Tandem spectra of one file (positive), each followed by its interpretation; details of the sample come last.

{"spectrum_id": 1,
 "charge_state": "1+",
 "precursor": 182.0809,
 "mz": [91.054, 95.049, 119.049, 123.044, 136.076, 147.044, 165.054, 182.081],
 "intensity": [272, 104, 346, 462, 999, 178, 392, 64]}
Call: C9H11NO3, seen as [M+H]+. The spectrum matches Tyrosine, c1(O)ccc(CC(N)C(=O)O)cc1 (MSI level 2). Elutes at 1.0 min.
Peaks: 91.054: C7H7+; 95.049: C6H7O+; 119.049: C8H7O+; 123.044: C7H7O2+; 136.076: C8H10NO+; 147.044: C9H7O2+; 165.054: C9H9O3+; 182.081: C9H12NO3+ precursor

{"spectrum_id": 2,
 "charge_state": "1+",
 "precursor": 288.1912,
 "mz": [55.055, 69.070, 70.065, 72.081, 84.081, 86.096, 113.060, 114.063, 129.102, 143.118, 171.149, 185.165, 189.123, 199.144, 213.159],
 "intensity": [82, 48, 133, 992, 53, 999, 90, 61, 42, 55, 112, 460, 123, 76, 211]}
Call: C13H26N3O4+; most likely C13H25N3O4 as [M+H]+. No structure assigned. Class: Polypeptides. Confidence 0.98. Elutes at 1.0 min.
Ranked candidates for C13H25N3O4 [M+H]+: Ile-Val-Gly, CCC(C)C(N)C(=O)NC(C(=O)NCC(=O)O)C(C)C (43%); Val-Ile-Gly, CCC(C)C(NC(=O)C(N)C(C)C)C(=O)NCC(=O)O (4%); other (53%)
Peaks: 55.055: C4H7+; 69.070: C5H9+; 70.065: C4H8N+; 72.081: C4H10N+; 84.081: C5H10N+; 86.096: C5H12N+; 113.060: C6H9O2+; 129.102: C6H13N2O+; 143.118: C7H15N2O+; 171.149: C9H19N2O+; 185.165: C10H21N2O+; 189.123: C8H17N2O3+; 199.144: C10H19N2O2+; 213.159: C11H21N2O2+

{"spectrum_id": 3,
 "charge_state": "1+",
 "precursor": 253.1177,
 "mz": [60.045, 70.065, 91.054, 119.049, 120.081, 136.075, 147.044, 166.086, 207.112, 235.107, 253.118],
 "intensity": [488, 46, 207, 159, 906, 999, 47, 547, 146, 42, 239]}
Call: Formula C12H16N2O4, ion [M+H]+. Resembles Ser-phe (NC(CO)C(=O)NC(Cc1ccccc1)C(=O)O) but not peak for peak; possibly an isomer. Elutes at 0.9 min.
Peaks: 60.045: C2H6NO+; 70.065: C4H8N+; 120.081: C8H10N+; 136.075: C8H10NO+; 166.086: C9H12NO2+; 207.112: C11H15N2O2+; 235.107: C12H15N2O3+; 253.118: C12H17N2O4+ precursor

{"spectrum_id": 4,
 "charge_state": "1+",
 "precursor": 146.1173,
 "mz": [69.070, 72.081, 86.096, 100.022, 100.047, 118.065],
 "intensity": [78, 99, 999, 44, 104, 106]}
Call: The ion is C7H16NO2+. Class: Carboxylic acids and derivatives. Confidence 1.00. Elutes at 0.9 min.
Peaks: 69.070: C5H9+; 72.081: C4H10N+; 86.096: C5H12N+

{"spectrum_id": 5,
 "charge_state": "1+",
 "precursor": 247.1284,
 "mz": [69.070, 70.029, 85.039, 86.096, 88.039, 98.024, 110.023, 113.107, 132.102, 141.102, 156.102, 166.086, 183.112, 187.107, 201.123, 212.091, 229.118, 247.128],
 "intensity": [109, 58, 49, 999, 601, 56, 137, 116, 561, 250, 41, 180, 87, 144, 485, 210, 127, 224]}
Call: Neutral formula C10H18N2O5 ([M+H]+); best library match aspartylleucine, SMILES CC(C)CC(NC(=O)C(N)CC(=O)O)C(=O)O. Regioisomers cannot be ruled out by MS2. Elutes at 1.0 min.
Peaks: 69.070: C5H9+; 70.029: C3H4NO+; 85.039: C3H5N2O+; 86.096: C5H12N+; 88.039: C3H6NO2+; 98.024: C4H4NO2+; 110.023: C5H4NO2+; 113.107: C6H13N2+; 132.102: C6H14NO2+; 141.102: C7H13N2O+; 156.102: C8H14NO2+; 166.086: C9H12NO2+; 183.112: C9H15N2O2+; 187.107: C8H15N2O3+; 201.123: C9H17N2O3+; 212.091: C10H14NO4+; 229.118: C10H17N2O4+; 247.128: C10H19N2O5+ precursor

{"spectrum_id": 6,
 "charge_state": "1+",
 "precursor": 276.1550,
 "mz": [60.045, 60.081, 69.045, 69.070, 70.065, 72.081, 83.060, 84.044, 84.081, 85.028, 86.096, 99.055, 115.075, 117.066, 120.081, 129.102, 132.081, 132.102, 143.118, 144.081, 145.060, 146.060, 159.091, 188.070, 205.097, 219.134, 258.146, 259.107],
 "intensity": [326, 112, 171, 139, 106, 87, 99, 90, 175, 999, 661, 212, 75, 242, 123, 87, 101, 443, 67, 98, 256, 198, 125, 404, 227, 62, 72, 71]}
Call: C11H22N3O5+; most likely C11H21N3O5 as [M+H]+. No structure assigned. Confidence 0.99. Elutes at 1.0 min.
Peaks: 60.045: C2H6NO+; 60.081: C3H10N+; 69.045: C3H5N2+; 69.070: C5H9+; 70.065: C4H8N+; 72.081: C4H10N+; 83.060: C4H7N2+; 84.044: C4H6NO+; 84.081: C5H10N+; 85.028: C4H5O2+; 86.096: C5H12N+; 99.055: C4H7N2O+; 115.075: C6H11O2+; 117.066: C4H9N2O2+; 120.081: C8H10N+; 129.102: C6H13N2O+; 132.081: C9H10N+; 132.102: C6H14NO2+; 143.118: C7H15N2O+; 144.081: C10H10N+; 145.060: C5H9N2O3+; 146.060: C9H8NO+; 159.091: C10H11N2+; 205.097: C11H13N2O2+; 219.134: C9H19N2O4+

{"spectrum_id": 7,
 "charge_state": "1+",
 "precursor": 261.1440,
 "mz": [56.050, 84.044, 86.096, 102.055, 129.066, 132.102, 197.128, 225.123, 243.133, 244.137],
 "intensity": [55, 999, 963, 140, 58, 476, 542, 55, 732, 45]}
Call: C11H21N2O5+; most likely C11H20N2O5 as [M+H]+. No structure assigned. Confidence 0.99. Elutes at 1.0 min.
Ranked candidates for C11H20N2O5 [M+H]+: glutamylisoleucine, CCC(C)C(NC(=O)C(N)CCC(=O)O)C(=O)O (43%); Glu-Leu, CC(C)CC(NC(=O)C(N)CCC(=O)O)C(=O)O (3%); gamma-Glu-Ile, CCC(C)C(NC(=O)CCC(N)C(=O)O)C(=O)O (3%); other (51%)
Peaks: 56.050: C3H6N+; 84.044: C4H6NO+; 86.096: C5H12N+; 102.055: C4H8NO2+; 129.066: C5H9N2O2+; 132.102: C6H14NO2+; 197.128: C10H17N2O2+; 225.123: C11H17N2O3+; 243.133: C11H19N2O4+

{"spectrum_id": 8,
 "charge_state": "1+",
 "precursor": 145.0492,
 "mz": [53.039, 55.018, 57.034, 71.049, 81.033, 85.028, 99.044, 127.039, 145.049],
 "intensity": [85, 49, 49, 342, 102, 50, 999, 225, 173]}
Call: The ion is C6H9O4+. Confidence 1.00. Elutes at 0.9 min.
Peaks: 53.039: C4H5+; 55.018: C3H3O+; 57.034: C3H5O+; 71.049: C4H7O+; 81.033: C5H5O+; 85.028: C4H5O2+; 99.044: C5H7O2+; 127.039: C6H7O3+; 145.049: C6H9O4+ precursor

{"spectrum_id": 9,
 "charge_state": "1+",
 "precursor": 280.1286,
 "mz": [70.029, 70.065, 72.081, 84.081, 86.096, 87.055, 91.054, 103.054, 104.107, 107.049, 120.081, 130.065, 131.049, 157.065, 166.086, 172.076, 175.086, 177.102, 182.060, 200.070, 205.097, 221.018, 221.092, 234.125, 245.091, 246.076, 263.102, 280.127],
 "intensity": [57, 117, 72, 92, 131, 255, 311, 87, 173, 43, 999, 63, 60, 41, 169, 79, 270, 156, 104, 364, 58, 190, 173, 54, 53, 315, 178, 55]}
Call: Level 3: C13H17N3O4 | [M+H]+ | asparaginyl-phenylalanine or isomer | NC(=O)CC(N)C(=O)NC(Cc1ccccc1)C(=O)O. Compound class: Organic acids and derivatives / Carboxylic acids and derivatives. Elutes at 1.0 min.
Peaks: 70.029: C3H4NO+; 70.065: C4H8N+; 72.081: C4H10N+; 84.081: C5H10N+; 86.096: C5H12N+; 87.055: C3H7N2O+; 91.054: C7H7+; 103.054: C8H7+; 107.049: C7H7O+; 120.081: C8H10N+; 130.065: C9H8N+; 131.049: C9H7O+; 157.065: C11H9O+; 166.086: C9H12NO2+; 172.076: C11H10NO+; 175.086: C10H11N2O+; 177.102: C10H13N2O+; 182.060: C12H8NO+; 200.070: C12H10NO2+; 221.092: C11H13N2O3+; 245.091: C13H13N2O3+; 263.102: C13H15N2O4+; 280.127: C13H18N3O4+ precursor

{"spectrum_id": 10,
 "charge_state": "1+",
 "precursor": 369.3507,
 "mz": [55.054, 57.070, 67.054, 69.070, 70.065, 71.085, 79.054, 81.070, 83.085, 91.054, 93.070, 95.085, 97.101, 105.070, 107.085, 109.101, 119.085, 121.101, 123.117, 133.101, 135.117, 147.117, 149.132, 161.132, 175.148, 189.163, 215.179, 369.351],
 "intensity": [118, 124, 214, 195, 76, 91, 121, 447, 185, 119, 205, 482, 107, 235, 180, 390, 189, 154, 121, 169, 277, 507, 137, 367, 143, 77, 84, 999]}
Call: The ion is best explained as C27H45+. Elutes at 0.9 min.
Peaks: 55.054: C4H7+; 57.070: C4H9+; 67.054: C5H7+; 69.070: C5H9+; 71.085: C5H11+; 79.054: C6H7+; 81.070: C6H9+; 83.085: C6H11+; 91.054: C7H7+; 93.070: C7H9+; 95.085: C7H11+; 97.101: C7H13+; 105.070: C8H9+; 107.085: C8H11+; 109.101: C8H13+; 119.085: C9H11+; 121.101: C9H13+; 123.117: C9H15+; 133.101: C10H13+; 135.117: C10H15+; 147.117: C11H15+; 149.132: C11H17+; 161.132: C12H17+; 175.148: C13H19+; 189.163: C14H21+; 215.179: C16H23+; 369.351: C27H45+ precursor

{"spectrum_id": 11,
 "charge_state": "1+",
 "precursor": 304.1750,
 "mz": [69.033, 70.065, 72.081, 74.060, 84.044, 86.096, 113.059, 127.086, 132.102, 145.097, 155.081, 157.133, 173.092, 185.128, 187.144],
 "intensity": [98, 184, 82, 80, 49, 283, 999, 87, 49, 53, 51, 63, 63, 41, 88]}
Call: The ion is C14H26NO6+. Class: Carboxylic acids and derivatives. Confidence 0.98. Elutes at 1.0 min.
Peaks: 69.033: C4H5O+; 113.059: C6H9O2+

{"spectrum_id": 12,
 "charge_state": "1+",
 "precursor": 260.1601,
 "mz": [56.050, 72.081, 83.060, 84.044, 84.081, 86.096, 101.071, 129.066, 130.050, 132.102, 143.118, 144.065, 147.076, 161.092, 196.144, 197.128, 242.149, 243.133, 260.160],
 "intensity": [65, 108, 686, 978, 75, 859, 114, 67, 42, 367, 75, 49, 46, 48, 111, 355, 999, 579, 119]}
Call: C11H22N3O4+; most likely C11H21N3O4 as [M+H]+. No structure assigned. Class: Carboxylic acids and derivatives. Confidence 0.98. Elutes at 0.9 min.
Ranked candidates for C11H21N3O4 [M+H]+: Gln-Ile, CCC(C)C(NC(=O)C(N)CCC(N)=O)C(=O)O (10%); Gln-Leu, CC(C)CC(NC(=O)C(N)CCC(N)=O)C(=O)O (6%); other (84%)
Peaks: 56.050: C3H6N+; 72.081: C4H10N+; 83.060: C4H7N2+; 84.044: C4H6NO+; 84.081: C5H10N+; 86.096: C5H12N+; 101.071: C4H9N2O+; 129.066: C5H9N2O2+; 130.050: C5H8NO3+; 132.102: C6H14NO2+; 143.118: C7H15N2O+; 144.065: C6H10NO3+; 147.076: C5H11N2O3+; 161.092: C6H13N2O3+; 196.144: C10H18N3O+; 197.128: C10H17N2O2+; 242.149: C11H20N3O3+; 243.133: C11H19N2O4+; 260.160: C11H22N3O4+ precursor

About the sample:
Organism or sample type: Mus musculus
Acquired on: Q Exactive
Preparation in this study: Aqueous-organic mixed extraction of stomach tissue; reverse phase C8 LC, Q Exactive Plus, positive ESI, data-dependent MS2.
Health: uninfected
Material: stomach tissue
Time: 89 days
Stomach position: middle
Method: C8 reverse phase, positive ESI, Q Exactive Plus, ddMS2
Title: Mice GIMap Stomach Positive
Accession: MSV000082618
